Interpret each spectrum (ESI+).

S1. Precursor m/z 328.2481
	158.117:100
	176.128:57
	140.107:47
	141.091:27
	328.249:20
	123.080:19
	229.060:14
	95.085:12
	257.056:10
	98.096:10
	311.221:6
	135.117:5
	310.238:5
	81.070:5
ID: Neutral losses: H2O (water) to 310.238. Level 3: C18H33NO4 | [M+H]+ | CC(C)CC1NC(=O)CCCCCCCC(C)OC(=O)CC1O or isomer. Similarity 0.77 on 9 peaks. Elutes at 10.9 min.

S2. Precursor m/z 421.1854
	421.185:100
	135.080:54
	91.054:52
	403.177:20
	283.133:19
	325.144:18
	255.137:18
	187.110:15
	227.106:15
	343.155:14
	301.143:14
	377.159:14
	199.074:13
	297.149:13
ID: Peaks explained: 343.155 C20H23O5+, 325.144 C20H21O4+, 283.133 C18H19O3+, 227.106 C15H15O2+, 135.080 C9H11O+, 91.054 C7H7+. Likely formula C22H28O8 ([M+H]+, ion C22H29O8+). Estimated probability 0.92. Elutes at 11.1 min.

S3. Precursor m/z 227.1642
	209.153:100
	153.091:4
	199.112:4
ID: Ion formula C13H23O3+; adduct and structure open. Estimated probability 1.00. Elutes at 11.2 min.

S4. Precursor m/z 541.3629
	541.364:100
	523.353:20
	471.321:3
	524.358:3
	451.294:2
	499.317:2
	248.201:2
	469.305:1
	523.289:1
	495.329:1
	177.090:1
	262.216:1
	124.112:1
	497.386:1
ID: Best ion formula, uncertain: C32H49N2O5+. Estimated probability 0.81. Elutes at 11.2 min.

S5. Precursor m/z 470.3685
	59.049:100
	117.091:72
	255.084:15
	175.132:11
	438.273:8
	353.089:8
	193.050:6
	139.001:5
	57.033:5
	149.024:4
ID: Fragments: 175.132 C9H19O3+, 117.091 C6H13O2+, 59.049 C3H7O+, 57.033 C3H5O+. Likely formula C23H48O8 ([M+NH4]+, ion C23H52NO8+). Class: Organooxygen compounds. Estimated probability 0.94. Elutes at 11.4 min.
Structure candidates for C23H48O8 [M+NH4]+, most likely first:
  CCOC(C)COC(C)COC(C)COC(C)COC(C)COC(C)COC(C)CO: 24%
  CCOCC(C)OCC(C)OCC(C)OCC(C)OCC(C)OCC(C)OCC(C)O: 15%
  something else: 61%

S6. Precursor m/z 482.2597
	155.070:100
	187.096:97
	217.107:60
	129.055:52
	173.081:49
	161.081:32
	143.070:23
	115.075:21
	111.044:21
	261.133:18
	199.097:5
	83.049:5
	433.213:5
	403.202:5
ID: Assigned ions: 217.107 C10H17O5+, 187.096 C9H15O4+, 155.070 C8H11O3+. Likely formula C21H36O11 ([M+NH4]+, ion C21H40NO11+). Estimated probability 0.94. Elutes at 11.4 min.

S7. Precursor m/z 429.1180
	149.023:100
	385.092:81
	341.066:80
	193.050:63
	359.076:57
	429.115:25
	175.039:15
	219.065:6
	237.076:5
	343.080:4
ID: Ion formula C22H21O9+; adduct and structure open. Class: Carboxylic acids and derivatives. Estimated probability 0.99. Elutes at 11.7 min.

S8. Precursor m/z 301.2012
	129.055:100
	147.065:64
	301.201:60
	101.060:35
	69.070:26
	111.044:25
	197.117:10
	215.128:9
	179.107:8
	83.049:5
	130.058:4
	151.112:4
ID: Peaks explained: 147.065 C6H11O4+, 129.055 C6H9O3+, 101.060 C5H9O2+, 69.070 C5H9+. Ion formula C16H29O5+; adduct and structure open. Estimated probability 0.98. Elutes at 11.8 min.

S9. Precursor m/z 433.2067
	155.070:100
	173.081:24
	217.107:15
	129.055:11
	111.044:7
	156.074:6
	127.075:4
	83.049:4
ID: Ion formula C20H33O10+; adduct and structure open. Class: Carboxylic acids and derivatives. Estimated probability 0.94. Elutes at 11.9 min.

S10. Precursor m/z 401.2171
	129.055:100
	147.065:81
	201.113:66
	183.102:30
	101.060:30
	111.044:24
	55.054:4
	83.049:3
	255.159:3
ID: Fragment formulas: 201.113 C10H17O4+, 183.102 C10H15O3+, 147.065 C6H11O4+, 129.055 C6H9O3+, 111.044 C6H7O2+, 101.060 C5H9O2+. Ion formula C20H33O8+; adduct and structure open. Estimated probability 1.00. Elutes at 12.0 min.

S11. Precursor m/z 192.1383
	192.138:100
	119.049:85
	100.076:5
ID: Fragments: 119.049 C8H7O+, 100.076 C5H10NO+. Ion formula C12H18NO+; adduct and structure open. Class: Benzene and substituted derivatives. Estimated probability 1.00. Elutes at 12.0 min.

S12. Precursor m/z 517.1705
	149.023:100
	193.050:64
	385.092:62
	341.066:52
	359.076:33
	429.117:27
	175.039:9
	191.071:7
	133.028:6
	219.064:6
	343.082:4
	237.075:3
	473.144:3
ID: Assigned ions: 193.050 C10H9O4+, 149.023 C8H5O3+. Ion formula C26H29O11+; adduct and structure open. Class: Carboxylic acids and derivatives. Estimated probability 0.95. Elutes at 12.2 min.

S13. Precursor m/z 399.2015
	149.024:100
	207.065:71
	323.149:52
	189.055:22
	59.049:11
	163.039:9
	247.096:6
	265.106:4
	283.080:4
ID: Assigned ions: 207.065 C11H11O4+, 149.024 C8H5O3+. Likely formula C20H30O8 ([M+H]+, ion C20H31O8+). Class: Benzene and substituted derivatives. Estimated probability 0.94. Elutes at 12.3 min.
Structure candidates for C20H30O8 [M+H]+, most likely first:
  bis[2-(2-hydroxypropoxy)propyl] benzene-1,4-dicarboxylate, CC(O)COC(C)COC(=O)c1ccc(C(=O)OCC(C)OCC(C)O)cc1: 21%
  CC(O)COCC(C)OC(=O)c1ccc(C(=O)OC(C)COCC(C)O)cc1: 8%
  bis[3-(3-hydroxypropoxy)propyl] benzene-1,4-dicarboxylate, O=C(OCCCOCCCO)c1ccc(C(=O)OCCCOCCCO)cc1: 6%
  bis[3-(3-hydroxypropoxy)propyl] benzene-1,3-dicarboxylate, O=C(OCCCOCCCO)c1cccc(C(=O)OCCCOCCCO)c1: 5%
  something else: 60%

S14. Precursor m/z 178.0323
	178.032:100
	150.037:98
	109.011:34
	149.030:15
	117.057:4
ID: Fragments: 150.037 C8H8NS+, 109.011 C6H5S+. Likely formula C9H7NOS ([M+H]+, ion C9H8NOS+). Class: Benzothiazoles. Estimated probability 0.92. Elutes at 12.3 min.
Structure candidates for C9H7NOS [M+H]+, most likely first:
  2-methyl-1,3-benzothiazole-5-carbaldehyde, Cc1nc2cc(C=O)ccc2s1: 18%
  2-methyl-1,3-benzothiazole-6-carbaldehyde, Cc1nc2ccc(C=O)cc2s1: 8%
  2-methyl-1,3-benzothiazole-7-carbaldehyde, Cc1nc2cccc(C=O)c2s1: 3%
  something else: 71%

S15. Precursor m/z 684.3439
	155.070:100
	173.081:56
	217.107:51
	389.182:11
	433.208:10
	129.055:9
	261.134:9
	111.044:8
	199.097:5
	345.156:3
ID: Fragments: 389.182 C18H29O9+, 217.107 C10H17O5+, 173.081 C8H13O4+, 155.070 C8H11O3+. Likely formula C30H50O16 ([M+NH4]+, ion C30H54NO16+). Class: Carboxylic acids and derivatives. Estimated probability 0.94. Elutes at 12.3 min.

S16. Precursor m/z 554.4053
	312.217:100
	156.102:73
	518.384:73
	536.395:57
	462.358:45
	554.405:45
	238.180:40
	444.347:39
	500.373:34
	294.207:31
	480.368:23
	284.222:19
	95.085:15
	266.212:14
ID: Assigned ions: 312.217 C17H30NO4+, 156.102 C8H14NO2+. Ion formula C31H56NO7+; adduct and structure open. Estimated probability 0.91. Elutes at 12.4 min.

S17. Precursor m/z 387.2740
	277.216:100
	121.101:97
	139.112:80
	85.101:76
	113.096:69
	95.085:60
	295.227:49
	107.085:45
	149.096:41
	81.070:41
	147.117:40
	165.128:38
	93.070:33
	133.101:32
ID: Peaks explained: 277.216 C18H29O2+, 121.101 C9H13+. Ion formula C21H39O6+; adduct and structure open. Estimated probability 0.97. Elutes at 12.5 min.

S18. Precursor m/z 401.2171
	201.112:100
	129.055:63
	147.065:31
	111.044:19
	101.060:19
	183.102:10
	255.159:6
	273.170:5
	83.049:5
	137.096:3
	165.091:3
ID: Main product ions: 201.112 C10H17O4+, 147.065 C6H11O4+, 129.055 C6H9O3+, 111.044 C6H7O2+. Ion formula C20H33O8+; adduct and structure open. Class: Carboxylic acids and derivatives. Estimated probability 1.00. Elutes at 12.6 min.

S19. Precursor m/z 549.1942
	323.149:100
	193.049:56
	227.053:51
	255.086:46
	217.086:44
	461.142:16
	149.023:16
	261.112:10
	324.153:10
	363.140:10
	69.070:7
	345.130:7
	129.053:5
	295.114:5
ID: Fragment formulas: 461.142 C21H26NaO10+, 323.149 C17H23O6+, 255.086 C12H15O6+, 227.053 C8H12NaO6+, 217.086 C13H13O3+, 193.049 C10H9O4+. Likely formula C25H34O12 ([M+Na]+, ion C25H34NaO12+). Estimated probability 0.92. Elutes at 12.7 min.

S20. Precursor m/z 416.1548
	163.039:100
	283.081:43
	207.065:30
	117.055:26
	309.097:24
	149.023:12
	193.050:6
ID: Peaks explained: 283.081 C13H15O7+, 163.039 C9H7O3+. Likely formula C18H22O10 ([M+NH4]+, ion C18H26NO10+). Estimated probability 0.99. Elutes at 12.7 min.

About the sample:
Source given for the study: environmental samples
MS platform: Q Exactive
Preparation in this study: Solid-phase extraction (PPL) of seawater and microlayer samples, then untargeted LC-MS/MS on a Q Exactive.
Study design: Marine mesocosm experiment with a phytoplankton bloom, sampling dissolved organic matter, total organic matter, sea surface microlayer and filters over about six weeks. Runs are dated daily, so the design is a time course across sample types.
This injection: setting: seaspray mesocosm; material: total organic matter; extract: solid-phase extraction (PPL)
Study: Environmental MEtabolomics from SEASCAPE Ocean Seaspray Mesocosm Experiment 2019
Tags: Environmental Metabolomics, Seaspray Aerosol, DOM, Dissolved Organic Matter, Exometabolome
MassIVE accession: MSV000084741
